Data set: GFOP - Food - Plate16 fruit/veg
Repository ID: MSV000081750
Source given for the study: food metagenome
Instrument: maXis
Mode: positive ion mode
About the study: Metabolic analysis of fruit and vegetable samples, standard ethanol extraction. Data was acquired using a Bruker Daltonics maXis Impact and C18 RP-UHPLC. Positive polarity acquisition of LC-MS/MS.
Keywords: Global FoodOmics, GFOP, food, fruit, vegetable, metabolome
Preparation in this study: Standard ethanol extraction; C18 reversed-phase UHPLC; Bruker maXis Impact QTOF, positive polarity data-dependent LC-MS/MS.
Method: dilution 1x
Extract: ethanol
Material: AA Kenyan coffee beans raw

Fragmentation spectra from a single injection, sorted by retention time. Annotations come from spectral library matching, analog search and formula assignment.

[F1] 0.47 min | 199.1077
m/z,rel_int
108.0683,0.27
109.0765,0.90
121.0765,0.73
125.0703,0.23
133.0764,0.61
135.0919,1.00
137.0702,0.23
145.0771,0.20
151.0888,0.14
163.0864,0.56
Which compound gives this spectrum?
Ion C9H15N2O3+, likely [M+H]+ of C9H14N2O3; structure open. Class: Diazines. Confidence 1.00.
Ranked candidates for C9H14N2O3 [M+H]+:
  2-Methyl-3-(2',3',4'-trihydroxybutyl)pyrazine, Cc1nccnc1CC(O)C(O)CO 0.36
  4-(6-methylpyrazin-2-yl)butane-1,2,3-triol, Cc1cncc(CC(O)C(O)CO)n1 0.17
  something else 0.47
Assigned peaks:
  163.0864: C9H11N2O+ (loss of 2 H2O)
  137.0702: C7H9N2O+ (loss of C2H6O2)
  135.0919: C8H11N2+ (loss of CH2O2 + H2O)
  133.0764: C8H9N2+ (loss of CH6O3)
  125.0703: C6H9N2O+ (loss of C3H6O2)
  121.0765: C7H9N2+ (loss of C2H6O3)
  109.0765: C6H9N2+ (loss of C3H6O3)
  108.0683: C6H8N2+•

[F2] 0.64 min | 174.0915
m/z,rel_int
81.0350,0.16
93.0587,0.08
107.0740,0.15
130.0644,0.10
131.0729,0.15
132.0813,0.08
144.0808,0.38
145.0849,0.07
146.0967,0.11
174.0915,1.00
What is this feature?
The ion is C11H12NO+. Confidence 0.99.
Ranked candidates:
  C[n+]1cccc(Cc2ccco2)c1 as [M]+ (in silico) 0.06
  5-(furan-2-ylmethyl)-2-methylpyridine, Cc1ccc(Cc2ccco2)cn1 as [M+H]+ 0.04
  something else 0.90
Assigned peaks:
  174.0915: C11H12NO+ precursor
  146.0967: C10H12N+ (loss of CO)
  144.0808: C10H10N+ (loss of CH2O)
  132.0813: C9H10N+ (loss of C2H2O)
  131.0729: C9H9N+•
  130.0644: C9H8N+ (loss of C2H4O)
  107.0740: C7H9N+•

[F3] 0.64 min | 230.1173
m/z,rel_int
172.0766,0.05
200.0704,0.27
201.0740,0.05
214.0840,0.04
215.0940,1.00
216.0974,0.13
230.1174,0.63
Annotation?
Ion C14H16NO2+, likely [M+H]+ of C14H15NO2; structure open. Confidence 0.97.
Assigned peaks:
  230.1174: C14H16NO2+ precursor
  215.0940: C13H13NO2+•
  200.0704: C12H10NO2+ (loss of C2H6)
  172.0766: C11H10NO+ (loss of C3H6O)

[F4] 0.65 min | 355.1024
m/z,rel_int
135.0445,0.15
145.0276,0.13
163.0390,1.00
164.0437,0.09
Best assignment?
C16H18O9, seen as [M+H]+. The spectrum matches Chlorogenic Acid, C(=O)(C=Cc1ccc(O)c(O)c1)OC1CC(O)(C(=O)O)CC(O)C1O (MSI level 2). Ambiguous: Cryptochlorogenic acid (O=C(C=Cc1ccc(O)c(O)c1)OC1C(O)CC(O)(C(=O)O)CC1O) fits too.
Assigned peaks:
  163.0390: C9H7O3+
  145.0276: C9H5O2+
  135.0445: C8H7O2+

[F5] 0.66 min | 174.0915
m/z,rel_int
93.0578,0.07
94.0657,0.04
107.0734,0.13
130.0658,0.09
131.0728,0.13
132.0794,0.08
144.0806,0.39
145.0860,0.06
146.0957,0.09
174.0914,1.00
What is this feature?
The ion is C11H12NO+. Confidence 0.99.
Ranked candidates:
  C[n+]1cccc(Cc2ccco2)c1 as [M]+ (in silico) 0.06
  5-(furan-2-ylmethyl)-2-methylpyridine, Cc1ccc(Cc2ccco2)cn1 as [M+H]+ 0.04
  something else 0.90
Assigned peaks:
  174.0914: C11H12NO+ precursor
  146.0957: C10H12N+ (loss of CO)
  144.0806: C10H10N+ (loss of CH2O)
  131.0728: C9H9N+•
  130.0658: C9H8N+ (loss of C2H4O)
  107.0734: C7H9N+•
  94.0657: C6H8N+ (loss of C5H4O)
  93.0578: C6H7N+•

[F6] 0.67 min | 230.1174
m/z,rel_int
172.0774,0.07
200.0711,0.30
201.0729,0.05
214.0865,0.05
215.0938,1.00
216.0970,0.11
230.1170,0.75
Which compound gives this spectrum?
Ion C14H16NO2+, likely [M+H]+ of C14H15NO2; structure open. Confidence 0.98.
Assigned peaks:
  230.1170: C14H16NO2+ precursor
  215.0938: C13H13NO2+•
  214.0865: C13H12NO2+ (loss of CH4)
  200.0711: C12H10NO2+ (loss of C2H6)

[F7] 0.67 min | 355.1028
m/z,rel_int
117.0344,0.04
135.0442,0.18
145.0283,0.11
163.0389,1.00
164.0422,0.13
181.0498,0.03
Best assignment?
Neutral formula C16H18O9 ([M+H]+); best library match Chlorogenic Acid, SMILES O=C(C=Cc1ccc(O)c(O)c1)OC1CC(O)(C(=O)O)CC(O)C1O. Ambiguous: Cryptochlorogenic acid (O=C(C=Cc1ccc(O)c(O)c1)OC1C(O)CC(O)(C(=O)O)CC1O) fits too.
Assigned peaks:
  163.0389: C9H7O3+
  145.0283: C9H5O2+
  135.0442: C8H7O2+
  117.0344: C8H5O+

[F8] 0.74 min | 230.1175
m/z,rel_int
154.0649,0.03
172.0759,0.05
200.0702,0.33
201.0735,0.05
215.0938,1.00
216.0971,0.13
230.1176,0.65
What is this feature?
Ion C14H16NO2+, likely [M+H]+ of C14H15NO2; structure open. Confidence 0.98.
Assigned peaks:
  230.1176: C14H16NO2+ precursor
  215.0938: C13H13NO2+•
  200.0702: C12H10NO2+ (loss of C2H6)
  172.0759: C11H10NO+ (loss of C3H6O)

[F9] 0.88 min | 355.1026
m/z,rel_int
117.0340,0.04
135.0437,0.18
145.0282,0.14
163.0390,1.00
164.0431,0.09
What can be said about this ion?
C16H18O9, seen as [M+H]+. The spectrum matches Chlorogenic Acid, O=C(C=Cc1ccc(O)c(O)c1)OC1CC(O)(C(=O)O)CC(O)C1O (MSI level 2). Alternative with the same formula: Cryptochlorogenic acid (O=C(C=Cc1ccc(O)c(O)c1)OC1C(O)CC(O)(C(=O)O)CC1O). Class: Organooxygen compounds.
Assigned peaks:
  163.0390: C9H7O3+
  145.0282: C9H5O2+
  135.0437: C8H7O2+
  117.0340: C8H5O+

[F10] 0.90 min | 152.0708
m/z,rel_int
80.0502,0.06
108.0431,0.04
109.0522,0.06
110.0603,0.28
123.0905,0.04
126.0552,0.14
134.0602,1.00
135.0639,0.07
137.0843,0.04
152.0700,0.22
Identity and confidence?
Ion C8H10NO2+, likely [M+H]+ of C8H9NO2; structure open. Confidence 0.97.
Assigned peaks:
  152.0700: C8H10NO2+ precursor
  134.0602: C8H8NO+ (loss of H2O)
  126.0552: C6H8NO2+ (loss of C2H2)
  110.0603: C6H8NO+ (loss of C2H2O)
  80.0502: C5H6N+ (loss of C3H4O2)

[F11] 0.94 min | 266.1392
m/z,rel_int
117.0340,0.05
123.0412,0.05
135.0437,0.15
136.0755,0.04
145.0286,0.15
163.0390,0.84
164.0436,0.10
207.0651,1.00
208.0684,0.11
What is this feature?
C14H20NO4, [M]+: Caffeoylcholine or an isomer (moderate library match). C[N+](C)(C)CCOC(=O)C=Cc1ccc(O)c(O)c1.
Assigned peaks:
  207.0651: C11H11O4+ (loss of C3H9N)
  163.0390: C9H7O3+
  145.0286: C9H5O2+
  135.0437: C8H7O2+
  117.0340: C8H5O+

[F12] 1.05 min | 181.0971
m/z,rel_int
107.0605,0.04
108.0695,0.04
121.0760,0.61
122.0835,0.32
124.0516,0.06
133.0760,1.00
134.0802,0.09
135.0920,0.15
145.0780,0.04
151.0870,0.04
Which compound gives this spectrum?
The ion is C9H13N2O2+. Confidence 1.00.
Assigned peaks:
  151.0870: C8H11N2O+ (loss of CH2O)
  135.0920: C8H11N2+ (loss of CH2O2)
  133.0760: C8H9N2+ (loss of CH4O2)
  122.0835: C7H10N2+•
  121.0760: C7H9N2+ (loss of C2H4O2)

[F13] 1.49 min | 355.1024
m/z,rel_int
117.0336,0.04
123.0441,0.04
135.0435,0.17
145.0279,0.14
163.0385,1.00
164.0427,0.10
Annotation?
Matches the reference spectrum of Chlorogenic Acid. Formula C16H18O9, ion [M+H]+, structure O=C(C=Cc1ccc(O)c(O)c1)OC1CC(O)(C(=O)O)CC(O)C1O. Could also be Cryptochlorogenic acid (O=C(C=Cc1ccc(O)c(O)c1)OC1C(O)CC(O)(C(=O)O)CC1O).
Assigned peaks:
  163.0385: C9H7O3+
  145.0279: C9H5O2+
  135.0435: C8H7O2+
  117.0336: C8H5O+

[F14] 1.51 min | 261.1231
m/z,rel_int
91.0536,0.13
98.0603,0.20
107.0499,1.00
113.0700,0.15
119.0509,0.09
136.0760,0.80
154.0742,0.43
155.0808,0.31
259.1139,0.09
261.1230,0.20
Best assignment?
Formula C14H16N2O3, ion [M+H]+. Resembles cyclo(tyrosyl-prolyl) (O=C1C(Cc2ccc(O)cc2)N=C(O)C2CCCN12) but not peak for peak; possibly an isomer. Compound class: Carboxylic acids and derivatives.
Assigned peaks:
  261.1230: C14H17N2O3+ precursor
  155.0808: C7H11N2O2+
  154.0742: C7H10N2O2+•
  136.0760: C8H10NO+
  107.0499: C7H7O+
  98.0603: C5H8NO+
  91.0536: C7H7+

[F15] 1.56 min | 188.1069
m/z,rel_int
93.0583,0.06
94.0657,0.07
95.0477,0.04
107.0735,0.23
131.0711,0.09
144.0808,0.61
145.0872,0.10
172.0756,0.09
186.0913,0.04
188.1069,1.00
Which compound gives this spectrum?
The ion is C12H14NO+. Class: Pyridines and derivatives. Confidence 0.95.
Assigned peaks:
  188.1069: C12H14NO+ precursor
  172.0756: C11H10NO+ (loss of CH4)
  144.0808: C10H10N+ (loss of C2H4O)
  107.0735: C7H9N+•
  94.0657: C6H8N+ (loss of C6H6O)

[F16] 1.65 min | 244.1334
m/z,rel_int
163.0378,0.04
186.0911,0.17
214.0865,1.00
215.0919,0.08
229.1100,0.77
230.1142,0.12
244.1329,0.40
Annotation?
Ion C15H18NO2+, likely [M+H]+ of C15H17NO2; structure open. Confidence 0.90.
Ranked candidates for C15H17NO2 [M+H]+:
  5,8-dimethoxy-1,2,3,4-tetrahydroacridine, COc1ccc(OC)c2nc3c(cc12)CCCC3 0.13
  something else 0.87
Assigned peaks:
  244.1329: C15H18NO2+ precursor
  229.1100: C14H15NO2+•
  214.0865: C13H12NO2+ (loss of C2H6)
  186.0911: C12H12NO+ (loss of C3H6O)

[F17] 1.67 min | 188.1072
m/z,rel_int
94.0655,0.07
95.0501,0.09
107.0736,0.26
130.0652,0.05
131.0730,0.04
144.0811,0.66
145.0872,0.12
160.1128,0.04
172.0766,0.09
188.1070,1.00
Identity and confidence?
The ion is C12H14NO+. Class: Pyridines and derivatives. Confidence 0.95.
Assigned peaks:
  188.1070: C12H14NO+ precursor
  172.0766: C11H10NO+ (loss of CH4)
  160.1128: C11H14N+ (loss of CO)
  144.0811: C10H10N+ (loss of C2H4O)
  130.0652: C9H8N+ (loss of C3H6O)
  107.0736: C7H9N+•
  95.0501: C6H7O+ (loss of C6H7N)
  94.0655: C6H8N+ (loss of C6H6O)

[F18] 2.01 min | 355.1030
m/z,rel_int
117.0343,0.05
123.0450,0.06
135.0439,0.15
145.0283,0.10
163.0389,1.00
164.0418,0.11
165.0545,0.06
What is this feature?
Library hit: Chlorogenic Acid; C16H18O9; [M+H]+; O=C(C=Cc1ccc(O)c(O)c1)OC1CC(O)(C(=O)O)CC(O)C1O. Alternative with the same formula: Cryptochlorogenic acid (O=C(C=Cc1ccc(O)c(O)c1)OC1C(O)CC(O)(C(=O)O)CC1O).
Assigned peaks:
  163.0389: C9H7O3+
  145.0283: C9H5O2+
  135.0439: C8H7O2+
  117.0343: C8H5O+

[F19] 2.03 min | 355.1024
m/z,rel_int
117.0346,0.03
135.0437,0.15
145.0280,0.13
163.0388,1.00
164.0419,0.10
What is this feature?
Neutral formula C16H18O9 ([M+H]+); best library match Chlorogenic Acid, SMILES C(=O)(O)C1(O)CC(O)C(O)C(OC(=O)C=Cc2ccc(O)c(O)c2)C1. Alternative with the same formula: Cryptochlorogenic acid (O=C(C=Cc1ccc(O)c(O)c1)OC1C(O)CC(O)(C(=O)O)CC1O).
Assigned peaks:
  163.0388: C9H7O3+
  145.0280: C9H5O2+
  135.0437: C8H7O2+

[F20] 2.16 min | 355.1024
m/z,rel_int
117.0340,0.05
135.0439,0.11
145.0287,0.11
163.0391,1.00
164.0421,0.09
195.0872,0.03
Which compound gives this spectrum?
Neutral formula C16H18O9 ([M+H]+); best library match Chlorogenic Acid, SMILES O=C(C=Cc1ccc(O)c(O)c1)OC1CC(O)(C(=O)O)CC(O)C1O. The isomer Cryptochlorogenic acid (O=C(C=Cc1ccc(O)c(O)c1)OC1C(O)CC(O)(C(=O)O)CC1O) fits about as well.
Assigned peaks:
  163.0391: C9H7O3+
  145.0287: C9H5O2+
  135.0439: C8H7O2+
  117.0340: C8H5O+

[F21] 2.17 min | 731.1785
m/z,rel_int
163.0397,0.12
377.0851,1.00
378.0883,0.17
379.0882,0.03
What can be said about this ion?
The ion is C32H36NaO18+. Class: Organooxygen compounds. Confidence 1.00.
Assigned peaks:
  377.0851: C16H18NaO9+
  163.0397: C9H7O3+

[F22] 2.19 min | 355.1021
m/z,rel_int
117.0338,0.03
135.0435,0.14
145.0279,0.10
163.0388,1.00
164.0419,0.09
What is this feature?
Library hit: Chlorogenic Acid; C16H18O9; [M+H]+; O=C(C=Cc1ccc(O)c(O)c1)OC1CC(O)(C(=O)O)CC(O)C1O. Could also be Cryptochlorogenic acid (O=C(C=Cc1ccc(O)c(O)c1)OC1C(O)CC(O)(C(=O)O)CC1O). Compound class: Organooxygen compounds.
Assigned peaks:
  163.0388: C9H7O3+
  145.0279: C9H5O2+
  135.0435: C8H7O2+
  117.0338: C8H5O+

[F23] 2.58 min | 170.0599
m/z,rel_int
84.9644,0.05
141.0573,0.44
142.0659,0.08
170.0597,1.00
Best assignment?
Ion C11H8NO+, likely [M+H]+ of C11H7NO; structure open. Confidence 0.91.
Ranked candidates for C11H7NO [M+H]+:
  cyclopenta[g][1,4]benzoxazine, c1cc2cc3nccoc3cc2c1 0.11
  benzo[cd]indol-3-ol, Oc1ccc2cccc3c2c1C=N3 0.04
  1H-cyclopropa[c]quinoline-5-carbaldehyde, O=Cc1ccc2c3c(cnc2c1)C3 0.03
  pyrano[4,3-b]indole, c1ccc2c3coccc-3nc2c1 0.03
  something else 0.79
Assigned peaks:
  170.0597: C11H8NO+ precursor
  142.0659: C10H8N+ (loss of CO)
  141.0573: C10H7N+•

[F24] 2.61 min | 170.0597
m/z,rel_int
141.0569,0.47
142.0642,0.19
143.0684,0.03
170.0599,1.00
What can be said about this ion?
The ion is C11H8NO+. Confidence 0.99.
Assigned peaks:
  170.0599: C11H8NO+ precursor
  141.0569: C10H7N+•

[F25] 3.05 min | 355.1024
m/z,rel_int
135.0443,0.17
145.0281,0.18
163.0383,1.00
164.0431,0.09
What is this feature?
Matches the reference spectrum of Chlorogenic Acid. Formula C16H18O9, ion [M+H]+, structure O=C(C=Cc1ccc(O)c(O)c1)OC1CC(O)(C(=O)O)CC(O)C1O. Could also be Cryptochlorogenic acid (O=C(C=Cc1ccc(O)c(O)c1)OC1C(O)CC(O)(C(=O)O)CC1O). Belongs to Organooxygen compounds.
Assigned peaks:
  163.0383: C9H7O3+
  145.0281: C9H5O2+
  135.0443: C8H7O2+

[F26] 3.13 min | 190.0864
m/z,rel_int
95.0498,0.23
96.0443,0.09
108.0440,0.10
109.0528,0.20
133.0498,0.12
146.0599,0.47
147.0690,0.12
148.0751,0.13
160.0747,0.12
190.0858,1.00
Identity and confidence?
The ion is C11H12NO2+. Confidence 0.98.
Assigned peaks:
  190.0858: C11H12NO2+ precursor
  148.0751: C9H10NO+ (loss of C2H2O)
  146.0599: C9H8NO+ (loss of C2H4O)
  109.0528: C6H7NO+•
  108.0440: C6H6NO+ (loss of C5H6O)
  96.0443: C5H6NO+ (loss of C6H6O)
  95.0498: C6H7O+ (loss of C5H5NO)

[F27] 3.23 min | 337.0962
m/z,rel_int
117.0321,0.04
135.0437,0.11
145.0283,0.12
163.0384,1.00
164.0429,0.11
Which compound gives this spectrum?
No confident match or formula.

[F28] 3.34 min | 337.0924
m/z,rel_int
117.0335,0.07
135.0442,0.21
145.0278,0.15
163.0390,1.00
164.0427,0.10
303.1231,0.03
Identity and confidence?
Ion C16H17O8+, likely [M+H]+ of C16H16O8; structure open. Confidence 0.81.
Ranked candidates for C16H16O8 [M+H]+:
  Dactylifric acid, O=C(C=Cc1ccc(O)c(O)c1)OC1C=C(C(=O)O)CC(O)C1O 0.14
  3-Caffeoylquinic acid lactone, O=C(C=Cc1ccc(O)c(O)c1)OC1CC2(O)CC(OC2=O)C1O 0.09
  4-o-caffeoylshikimic acid, O=C(C=Cc1ccc(O)c(O)c1)OC1C(O)C=C(C(=O)O)CC1O 0.07
  O=C(C=Cc1ccc(O)c(O)c1)OC12CC(O)C(O)C(C1)OC2=O 0.05
  something else 0.65
Assigned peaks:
  163.0390: C9H7O3+
  145.0278: C9H5O2+
  135.0442: C8H7O2+
  117.0335: C8H5O+

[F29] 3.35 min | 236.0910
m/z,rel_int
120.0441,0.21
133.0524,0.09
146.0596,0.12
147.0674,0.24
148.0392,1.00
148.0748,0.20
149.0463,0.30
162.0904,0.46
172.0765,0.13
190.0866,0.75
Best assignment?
Ion C12H14NO4+, likely [M+H]+ of C12H13NO4; structure open. Confidence 0.98.
Assigned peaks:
  190.0866: C11H12NO2+ (loss of CH2O2)
  172.0765: C11H10NO+ (loss of CH2O2 + H2O)
  149.0463: C8H7NO2+•
  148.0392: C8H6NO2+ (loss of C4H8O2)
  147.0674: C9H9NO+•
  146.0596: C9H8NO+ (loss of C3H6O3)
  120.0441: C7H6NO+

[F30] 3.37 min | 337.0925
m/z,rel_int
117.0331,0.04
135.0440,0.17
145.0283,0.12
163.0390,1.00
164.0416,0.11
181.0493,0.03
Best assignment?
Ion C16H17O8+, likely [M+H]+ of C16H16O8; structure open. Confidence 0.81.
Ranked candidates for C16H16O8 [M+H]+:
  Dactylifric acid, O=C(C=Cc1ccc(O)c(O)c1)OC1C=C(C(=O)O)CC(O)C1O 0.14
  3-Caffeoylquinic acid lactone, O=C(C=Cc1ccc(O)c(O)c1)OC1CC2(O)CC(OC2=O)C1O 0.09
  4-o-caffeoylshikimic acid, O=C(C=Cc1ccc(O)c(O)c1)OC1C(O)C=C(C(=O)O)CC1O 0.07
  O=C(C=Cc1ccc(O)c(O)c1)OC12CC(O)C(O)C(C1)OC2=O 0.05
  something else 0.65
Assigned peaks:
  163.0390: C9H7O3+
  145.0283: C9H5O2+
  135.0440: C8H7O2+

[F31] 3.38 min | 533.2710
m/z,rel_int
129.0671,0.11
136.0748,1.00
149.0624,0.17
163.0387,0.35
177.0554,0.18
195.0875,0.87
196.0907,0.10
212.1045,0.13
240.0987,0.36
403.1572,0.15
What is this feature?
No confident match or formula.

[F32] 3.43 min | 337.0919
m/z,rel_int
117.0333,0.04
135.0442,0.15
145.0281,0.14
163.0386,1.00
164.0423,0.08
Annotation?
Ion C16H17O8+, likely [M+H]+ of C16H16O8; structure open. Confidence 0.81.
Ranked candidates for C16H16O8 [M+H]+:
  Dactylifric acid, O=C(C=Cc1ccc(O)c(O)c1)OC1C=C(C(=O)O)CC(O)C1O 0.14
  3-Caffeoylquinic acid lactone, O=C(C=Cc1ccc(O)c(O)c1)OC1CC2(O)CC(OC2=O)C1O 0.09
  4-o-caffeoylshikimic acid, O=C(C=Cc1ccc(O)c(O)c1)OC1C(O)C=C(C(=O)O)CC1O 0.07
  O=C(C=Cc1ccc(O)c(O)c1)OC12CC(O)C(O)C(C1)OC2=O 0.05
  something else 0.65
Assigned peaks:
  163.0386: C9H7O3+
  145.0281: C9H5O2+
  135.0442: C8H7O2+
  117.0333: C8H5O+

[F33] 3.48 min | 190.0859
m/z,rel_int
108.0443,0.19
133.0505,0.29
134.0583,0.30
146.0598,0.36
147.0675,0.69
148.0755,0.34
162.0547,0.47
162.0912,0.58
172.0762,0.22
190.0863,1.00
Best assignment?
Ion C11H12NO2+, likely [M+H]+ of C11H11NO2; structure open. Confidence 0.72.
Assigned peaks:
  190.0863: C11H12NO2+ precursor
  172.0762: C11H10NO+ (loss of H2O)
  162.0912: C10H12NO+ (loss of CO)
  162.0547: C9H8NO2+ (loss of C2H4)
  148.0755: C9H10NO+ (loss of C2H2O)
  147.0675: C9H9NO+•
  146.0598: C9H8NO+ (loss of C2H4O)
  108.0443: C6H6NO+ (loss of C5H6O)

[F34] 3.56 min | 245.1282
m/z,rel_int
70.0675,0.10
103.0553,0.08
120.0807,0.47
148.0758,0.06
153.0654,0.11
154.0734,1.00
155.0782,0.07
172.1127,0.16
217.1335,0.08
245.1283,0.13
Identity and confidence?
The ion is C14H17N2O2+. Confidence 1.00.
Assigned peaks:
  245.1283: C14H17N2O2+ precursor
  217.1335: C13H17N2O+ (loss of CO)
  172.1127: C12H14N+ (loss of C2H3NO2)
  154.0734: C7H10N2O2+•
  153.0654: C7H9N2O2+ (loss of C7H8)
  148.0758: C9H10NO+ (loss of C5H7NO)
  120.0807: C8H10N+
  103.0553: C8H7+

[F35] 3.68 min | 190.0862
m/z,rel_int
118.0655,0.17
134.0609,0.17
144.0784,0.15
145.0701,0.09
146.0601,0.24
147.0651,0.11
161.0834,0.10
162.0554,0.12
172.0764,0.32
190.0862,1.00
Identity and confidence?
The ion is C11H12NO2+. Confidence 1.00.
Assigned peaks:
  190.0862: C11H12NO2+ precursor
  172.0764: C11H10NO+ (loss of H2O)
  162.0554: C9H8NO2+ (loss of C2H4)
  161.0834: C10H11NO+•
  146.0601: C9H8NO+ (loss of C2H4O)
  134.0609: C8H8NO+ (loss of C3H4O)
  118.0655: C8H8N+ (loss of C3H4O2)

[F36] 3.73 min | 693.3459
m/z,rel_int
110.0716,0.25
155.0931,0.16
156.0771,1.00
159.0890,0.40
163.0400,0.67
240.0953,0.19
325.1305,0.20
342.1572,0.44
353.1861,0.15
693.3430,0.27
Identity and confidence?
Ion C33H45N10O7+, likely [M+H]+ of C33H44N10O7; structure open. Class: Polypeptides. Confidence 0.92.
Assigned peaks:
  693.3430: C33H45N10O7+ precursor
  353.1861: C21H25N2O3+
  342.1572: C17H20N5O3+
  325.1305: C17H17N4O3+
  163.0400: C9H7O3+
  156.0771: C6H10N3O2+
  155.0931: C6H11N4O+
  110.0716: C5H8N3+

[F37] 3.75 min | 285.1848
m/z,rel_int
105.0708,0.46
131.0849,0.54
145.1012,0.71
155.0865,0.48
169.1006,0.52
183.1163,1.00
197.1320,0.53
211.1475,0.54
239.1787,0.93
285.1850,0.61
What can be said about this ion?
The ion is C19H25O2+. Confidence 0.99.
Assigned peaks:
  285.1850: C19H25O2+ precursor
  239.1787: C18H23+ (loss of CH2O2)
  211.1475: C16H19+ (loss of C3H6O2)
  197.1320: C15H17+ (loss of C4H8O2)
  183.1163: C14H15+
  169.1006: C13H13+
  155.0865: C12H11+
  145.1012: C11H13+
  131.0849: C10H11+
  105.0708: C8H9+

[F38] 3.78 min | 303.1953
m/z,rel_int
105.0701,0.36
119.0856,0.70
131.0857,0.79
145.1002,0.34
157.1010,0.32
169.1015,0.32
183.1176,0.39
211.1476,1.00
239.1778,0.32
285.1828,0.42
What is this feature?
The ion is C19H27O3+. Confidence 1.00.
Assigned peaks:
  211.1476: C16H19+ (loss of C3H8O3)
  183.1176: C14H15+
  169.1015: C13H13+
  157.1010: C12H13+
  131.0857: C10H11+
  119.0856: C9H11+
  105.0701: C8H9+
